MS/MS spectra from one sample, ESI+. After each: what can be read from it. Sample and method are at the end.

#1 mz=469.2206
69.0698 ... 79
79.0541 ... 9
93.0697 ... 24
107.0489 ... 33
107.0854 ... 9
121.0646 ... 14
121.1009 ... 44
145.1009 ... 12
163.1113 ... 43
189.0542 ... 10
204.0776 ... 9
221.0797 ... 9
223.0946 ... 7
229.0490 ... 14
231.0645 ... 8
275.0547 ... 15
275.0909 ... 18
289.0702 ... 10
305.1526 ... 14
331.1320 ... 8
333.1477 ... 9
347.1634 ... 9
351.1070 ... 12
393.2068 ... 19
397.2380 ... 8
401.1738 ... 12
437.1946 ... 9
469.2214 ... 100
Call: Ion formula C27H33O7+; adduct and structure open. Confidence 0.93. RT 336 s.
Annotated peaks: 69.0698: C5H9+ | 79.0541: C6H7+ | 93.0697: C7H9+ | 107.0489: C7H7O+ | 107.0854: C8H11+ | 121.0646: C8H9O+ | 121.1009: C9H13+ | 145.1009: C11H13+ | 163.1113: C11H15O+ | 189.0542: C11H9O3+ | 204.0776: C12H12O3+• | 221.0797: C12H13O4+ | 229.0490: C13H9O4+ | 231.0645: C13H11O4+ | 275.0547: C14H11O6+ (C13H22O lost) | 275.0909: C15H15O5+ (C12H18O2 lost) | 289.0702: C15H13O6+ (C12H20O lost) | 305.1526: C21H21O2+ (C6H12O5 lost) | 333.1477: C22H21O3+ (C5H12O4 lost) | 347.1634: C23H23O3+ (C4H10O4 lost) | 401.1738: C26H25O4+ (CH8O3 lost) | 437.1946: C26H29O6+ (CH4O lost) | 469.2214: C27H33O7+ (precursor)

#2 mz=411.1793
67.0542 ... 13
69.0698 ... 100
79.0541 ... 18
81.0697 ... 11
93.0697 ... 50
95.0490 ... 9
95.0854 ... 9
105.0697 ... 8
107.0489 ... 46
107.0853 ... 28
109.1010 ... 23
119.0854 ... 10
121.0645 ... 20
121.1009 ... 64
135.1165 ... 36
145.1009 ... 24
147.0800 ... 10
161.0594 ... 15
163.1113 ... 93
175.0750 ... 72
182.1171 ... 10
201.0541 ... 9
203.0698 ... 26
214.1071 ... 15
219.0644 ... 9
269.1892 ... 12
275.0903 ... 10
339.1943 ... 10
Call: Ion formula C24H27O6+; adduct and structure open. Confidence 0.95. RT 346 s.
Annotated peaks: 67.0542: C5H7+ | 69.0698: C5H9+ | 79.0541: C6H7+ | 81.0697: C6H9+ | 93.0697: C7H9+ | 95.0490: C6H7O+ | 95.0854: C7H11+ | 105.0697: C8H9+ | 107.0489: C7H7O+ | 107.0853: C8H11+ | 109.1010: C8H13+ | 119.0854: C9H11+ | 121.0645: C8H9O+ | 121.1009: C9H13+ | 135.1165: C10H15+ | 145.1009: C11H13+ | 147.0800: C10H11O+ | 161.0594: C10H9O2+ | 163.1113: C11H15O+ | 175.0750: C11H11O2+ | 201.0541: C12H9O3+ | 203.0698: C12H11O3+ | 219.0644: C12H11O4+ (C12H16O2 lost) | 275.0903: C15H15O5+ (C9H12O lost) | 339.1943: C22H27O3+ (C2O3 lost)

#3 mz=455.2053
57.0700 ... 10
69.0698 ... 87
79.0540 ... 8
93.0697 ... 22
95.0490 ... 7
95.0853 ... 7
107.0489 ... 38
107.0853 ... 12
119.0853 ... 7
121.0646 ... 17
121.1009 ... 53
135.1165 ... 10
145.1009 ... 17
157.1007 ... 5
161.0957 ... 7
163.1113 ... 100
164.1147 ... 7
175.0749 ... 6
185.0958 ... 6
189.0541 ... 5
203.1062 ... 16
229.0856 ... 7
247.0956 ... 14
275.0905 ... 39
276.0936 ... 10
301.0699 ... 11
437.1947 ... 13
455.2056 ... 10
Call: Ion formula C26H31O7+; adduct and structure open. Confidence 0.98. RT 346 s.
Annotated peaks: 57.0700: C4H9+ | 69.0698: C5H9+ | 79.0540: C6H7+ | 93.0697: C7H9+ | 95.0490: C6H7O+ | 95.0853: C7H11+ | 107.0489: C7H7O+ | 107.0853: C8H11+ | 119.0853: C9H11+ | 121.0646: C8H9O+ | 121.1009: C9H13+ | 135.1165: C10H15+ | 145.1009: C11H13+ | 157.1007: C12H13+ | 161.0957: C11H13O+ | 163.1113: C11H15O+ | 175.0749: C11H11O2+ | 185.0958: C13H13O+ | 189.0541: C11H9O3+ | 203.1062: C13H15O2+ | 229.0856: C14H13O3+ | 247.0956: C14H15O4+ | 275.0905: C15H15O5+ (C11H16O2 lost) | 301.0699: C16H13O6+ (C10H18O lost) | 437.1947: C26H29O6+ (H2O lost) | 455.2056: C26H31O7+ (precursor)

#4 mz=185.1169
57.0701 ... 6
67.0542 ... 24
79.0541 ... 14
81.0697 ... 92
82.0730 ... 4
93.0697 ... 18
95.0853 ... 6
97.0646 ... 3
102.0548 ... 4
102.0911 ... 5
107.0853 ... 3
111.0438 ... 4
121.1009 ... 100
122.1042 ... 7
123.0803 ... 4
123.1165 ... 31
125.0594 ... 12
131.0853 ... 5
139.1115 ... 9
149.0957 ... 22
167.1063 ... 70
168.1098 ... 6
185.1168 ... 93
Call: Likely formula C10H16O3 ([M+H]+, ion C10H17O3+). Confidence 0.94. RT 333 s.
Annotated peaks: 57.0701: C4H9+ (C6H8O3 lost) | 67.0542: C5H7+ (C5H10O3 lost) | 79.0541: C6H7+ (C4H10O3 lost) | 81.0697: C6H9+ (C4H8O3 lost) | 93.0697: C7H9+ (C3H8O3 lost) | 95.0853: C7H11+ (C3H6O3 lost) | 111.0438: C6H7O2+ (C4H10O lost) | 121.1009: C9H13+ (CH2O2 + H2O lost) | 123.1165: C9H15+ (CH2O3 lost) | 125.0594: C7H9O2+ (C3H8O lost) | 131.0853: C10H11+ (3 H2O lost) | 139.1115: C9H15O+ (CH2O2 lost) | 149.0957: C10H13O+ (2 H2O lost) | 167.1063: C10H15O2+ (H2O lost) | 185.1168: C10H17O3+ (precursor)

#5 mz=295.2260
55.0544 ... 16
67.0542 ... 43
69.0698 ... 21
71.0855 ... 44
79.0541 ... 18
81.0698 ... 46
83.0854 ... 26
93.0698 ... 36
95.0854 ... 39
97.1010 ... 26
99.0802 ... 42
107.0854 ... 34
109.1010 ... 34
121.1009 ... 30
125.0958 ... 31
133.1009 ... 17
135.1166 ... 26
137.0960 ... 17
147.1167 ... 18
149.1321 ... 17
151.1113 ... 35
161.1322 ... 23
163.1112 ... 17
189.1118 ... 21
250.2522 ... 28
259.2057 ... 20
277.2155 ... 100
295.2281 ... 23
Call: Ion formula C18H31O3+; adduct and structure open. Confidence 1.00. RT 335 s.
Annotated peaks: 55.0544: C4H7+ | 67.0542: C5H7+ | 69.0698: C5H9+ | 71.0855: C5H11+ | 79.0541: C6H7+ | 81.0698: C6H9+ | 83.0854: C6H11+ | 93.0698: C7H9+ | 95.0854: C7H11+ | 97.1010: C7H13+ (C11H18O3 lost) | 99.0802: C6H11O+ (C12H20O2 lost) | 107.0854: C8H11+ (C10H20O3 lost) | 109.1010: C8H13+ (C10H18O3 lost) | 121.1009: C9H13+ (C9H18O3 lost) | 125.0958: C8H13O+ (C10H18O2 lost) | 133.1009: C10H13+ (C8H18O3 lost) | 135.1166: C10H15+ (C8H16O3 lost) | 137.0960: C9H13O+ (C9H18O2 lost) | 147.1167: C11H15+ (C7H16O3 lost) | 149.1321: C11H17+ (C7H14O3 lost) | 151.1113: C10H15O+ (C8H16O2 lost) | 161.1322: C12H17+ (C6H14O3 lost) | 163.1112: C11H15O+ (C7H16O2 lost) | 259.2057: C18H27O+ (2 H2O lost) | 277.2155: C18H29O2+ (H2O lost) | 295.2281: C18H31O3+ (precursor)

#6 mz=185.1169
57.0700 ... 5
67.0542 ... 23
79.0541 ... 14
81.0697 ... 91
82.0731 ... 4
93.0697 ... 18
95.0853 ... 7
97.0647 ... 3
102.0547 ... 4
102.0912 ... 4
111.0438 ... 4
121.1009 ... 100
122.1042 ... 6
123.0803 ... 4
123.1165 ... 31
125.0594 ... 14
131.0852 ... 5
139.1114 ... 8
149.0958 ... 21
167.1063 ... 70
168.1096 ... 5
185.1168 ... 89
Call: Likely formula C10H16O3 ([M+H]+, ion C10H17O3+). Confidence 0.94. RT 344 s.
Annotated peaks: 57.0700: C4H9+ (C6H8O3 lost) | 67.0542: C5H7+ (C5H10O3 lost) | 79.0541: C6H7+ (C4H10O3 lost) | 81.0697: C6H9+ (C4H8O3 lost) | 93.0697: C7H9+ (C3H8O3 lost) | 95.0853: C7H11+ (C3H6O3 lost) | 111.0438: C6H7O2+ (C4H10O lost) | 121.1009: C9H13+ (CH2O2 + H2O lost) | 123.1165: C9H15+ (CH2O3 lost) | 125.0594: C7H9O2+ (C3H8O lost) | 131.0852: C10H11+ (3 H2O lost) | 139.1114: C9H15O+ (CH2O2 lost) | 149.0958: C10H13O+ (2 H2O lost) | 167.1063: C10H15O2+ (H2O lost) | 185.1168: C10H17O3+ (precursor)

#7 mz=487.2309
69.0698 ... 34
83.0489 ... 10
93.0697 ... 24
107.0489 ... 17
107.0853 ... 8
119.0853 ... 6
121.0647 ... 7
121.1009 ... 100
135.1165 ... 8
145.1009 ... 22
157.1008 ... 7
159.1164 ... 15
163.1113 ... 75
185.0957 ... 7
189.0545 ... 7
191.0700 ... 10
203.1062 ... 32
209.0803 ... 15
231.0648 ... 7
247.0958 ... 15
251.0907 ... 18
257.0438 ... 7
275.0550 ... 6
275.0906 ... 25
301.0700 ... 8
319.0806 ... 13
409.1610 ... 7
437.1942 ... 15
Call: Ion formula C27H35O8+; adduct and structure open. Confidence 0.99. RT 343 s.
Annotated peaks: 69.0698: C5H9+ | 83.0489: C5H7O+ | 93.0697: C7H9+ | 107.0489: C7H7O+ | 107.0853: C8H11+ | 119.0853: C9H11+ | 121.0647: C8H9O+ | 121.1009: C9H13+ | 135.1165: C10H15+ | 145.1009: C11H13+ | 157.1008: C12H13+ | 159.1164: C12H15+ | 163.1113: C11H15O+ | 185.0957: C13H13O+ | 189.0545: C11H9O3+ | 191.0700: C11H11O3+ | 203.1062: C13H15O2+ | 209.0803: C11H13O4+ | 231.0648: C13H11O4+ | 247.0958: C14H15O4+ | 251.0907: C13H15O5+ | 257.0438: C14H9O5+ | 275.0550: C14H11O6+ | 275.0906: C15H15O5+ | 301.0700: C16H13O6+ (C11H22O2 lost) | 319.0806: C16H15O7+ (C11H20O lost) | 437.1942: C26H29O6+ (CH6O2 lost)

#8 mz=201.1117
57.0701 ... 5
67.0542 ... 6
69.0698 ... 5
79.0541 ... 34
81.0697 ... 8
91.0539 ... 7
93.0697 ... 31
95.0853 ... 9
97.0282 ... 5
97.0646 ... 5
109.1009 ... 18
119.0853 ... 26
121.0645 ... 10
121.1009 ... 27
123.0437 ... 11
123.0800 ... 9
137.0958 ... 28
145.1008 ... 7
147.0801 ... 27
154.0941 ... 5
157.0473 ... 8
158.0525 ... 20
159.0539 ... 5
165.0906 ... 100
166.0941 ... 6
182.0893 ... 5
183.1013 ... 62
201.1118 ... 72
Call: Ion formula C10H17O4+; adduct and structure open. Confidence 1.00. RT 340 s.
Annotated peaks: 57.0701: C4H9+ (C6H8O4 lost) | 67.0542: C5H7+ (C5H10O4 lost) | 69.0698: C5H9+ (C5H8O4 lost) | 79.0541: C6H7+ (C4H10O4 lost) | 81.0697: C6H9+ (C4H8O4 lost) | 91.0539: C7H7+ (C3H10O4 lost) | 93.0697: C7H9+ (C3H8O4 lost) | 95.0853: C7H11+ (C3H6O4 lost) | 97.0282: C5H5O2+ (C5H12O2 lost) | 97.0646: C6H9O+ (C4H8O3 lost) | 109.1009: C8H13+ (C2H4O4 lost) | 119.0853: C9H11+ (CH6O4 lost) | 121.0645: C8H9O+ (C2H8O3 lost) | 121.1009: C9H13+ (CH4O4 lost) | 123.0437: C7H7O2+ (C3H10O2 lost) | 123.0800: C8H11O+ (C2H6O3 lost) | 137.0958: C9H13O+ (CH2O2 + H2O lost) | 147.0801: C10H11O+ (3 H2O lost) | 165.0906: C10H13O2+ (2 H2O lost) | 183.1013: C10H15O3+ (H2O lost) | 201.1118: C10H17O4+ (precursor)

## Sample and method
Organism listed for the study: Alternaria
Mass spectrometer: Q Exactive
Study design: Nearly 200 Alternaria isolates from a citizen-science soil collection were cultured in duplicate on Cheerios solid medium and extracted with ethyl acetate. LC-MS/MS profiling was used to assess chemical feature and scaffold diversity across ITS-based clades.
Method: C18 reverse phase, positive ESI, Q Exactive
Extract: ethyl acetate
Title: Chemical and Genetic Fungal Diversity
